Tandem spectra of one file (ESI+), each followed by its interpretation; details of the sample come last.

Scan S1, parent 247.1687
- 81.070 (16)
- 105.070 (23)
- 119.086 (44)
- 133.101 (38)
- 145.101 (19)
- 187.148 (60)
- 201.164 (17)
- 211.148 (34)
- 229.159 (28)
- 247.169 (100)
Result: Ion formula C16H23O2+; adduct and structure open. May be an in-source fragment. Confidence 1.00. Retention 5.8 min.
Assigned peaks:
81.070 C6H9+
105.070 C8H9+
119.086 C9H11+
133.101 C10H13+
145.101 C11H13+
187.148 C14H19+ (C2H4O2 lost)
201.164 C15H21+ (CH2O2 lost)
211.148 C16H19+ (2 H2O lost)
229.159 C16H21O+ (H2O lost)
247.169 precursor

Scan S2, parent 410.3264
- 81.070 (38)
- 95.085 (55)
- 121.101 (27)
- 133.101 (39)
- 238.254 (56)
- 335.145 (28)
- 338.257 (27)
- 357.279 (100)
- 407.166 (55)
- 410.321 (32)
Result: Ion formula C24H44NO4+; adduct and structure open. Class: Steroids and steroid derivatives. Confidence 1.00. Retention 5.8 min.
Assigned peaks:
81.070 C6H9+
95.085 C7H11+
121.101 C9H13+
133.101 C10H13+
238.254 C16H32N+
357.279 C24H37O2+ (2 H2O + NH3 lost)

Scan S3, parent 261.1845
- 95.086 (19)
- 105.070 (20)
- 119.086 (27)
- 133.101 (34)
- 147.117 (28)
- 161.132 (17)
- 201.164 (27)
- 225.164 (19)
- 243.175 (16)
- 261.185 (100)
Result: Ion formula C17H25O2+; adduct and structure open. May be an in-source fragment. Confidence 1.00. Retention 5.7 min.
Assigned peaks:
95.086 C7H11+
105.070 C8H9+
119.086 C9H11+
133.101 C10H13+
147.117 C11H15+
161.132 C12H17+
201.164 C15H21+ (C2H4O2 lost)
225.164 C17H21+ (2 H2O lost)
243.175 C17H23O+ (H2O lost)
261.185 precursor

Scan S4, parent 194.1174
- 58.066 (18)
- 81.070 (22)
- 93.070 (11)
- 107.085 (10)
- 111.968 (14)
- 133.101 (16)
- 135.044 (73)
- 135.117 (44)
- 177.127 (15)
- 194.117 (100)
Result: Ion formula C11H16NO2+; adduct and structure open. Confidence 1.00. Retention 5.7 min.
Assigned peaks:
58.066 C3H8N+
81.070 C6H9+
93.070 C7H9+
107.085 C8H11+ (C3H5NO2 lost)
133.101 C10H13+ (CH3NO2 lost)
135.044 C8H7O2+ (C3H9N lost)
135.117 C10H15+ (CHNO2 lost)
194.117 precursor
Ranked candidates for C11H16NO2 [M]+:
(4-carboxyphenyl)methyl-trimethylazanium, C[N+](C)(C)Cc1ccc(C(=O)O)cc1 0.30
other 0.70

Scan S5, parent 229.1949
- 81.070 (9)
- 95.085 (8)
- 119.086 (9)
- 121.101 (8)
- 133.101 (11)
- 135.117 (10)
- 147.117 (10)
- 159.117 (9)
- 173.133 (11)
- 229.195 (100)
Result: Ion formula C17H25+; adduct and structure open. Confidence 0.99. Retention 5.7 min.
Assigned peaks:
81.070 C6H9+
95.085 C7H11+
119.086 C9H11+
121.101 C9H13+
133.101 C10H13+ (C7H12 lost)
135.117 C10H15+ (C7H10 lost)
147.117 C11H15+ (C6H10 lost)
159.117 C12H15+ (C5H10 lost)
173.133 C13H17+ (C4H8 lost)
229.195 precursor

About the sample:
Organism: Rattus
Acquired on: Q Exactive
Preparation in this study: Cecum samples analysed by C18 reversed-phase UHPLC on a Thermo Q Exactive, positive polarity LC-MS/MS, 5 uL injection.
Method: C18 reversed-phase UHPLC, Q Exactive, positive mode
Material: cecum
Project: SEED - Rat Cecum
Tags: SEED, CMI, rat, cecum
Accession: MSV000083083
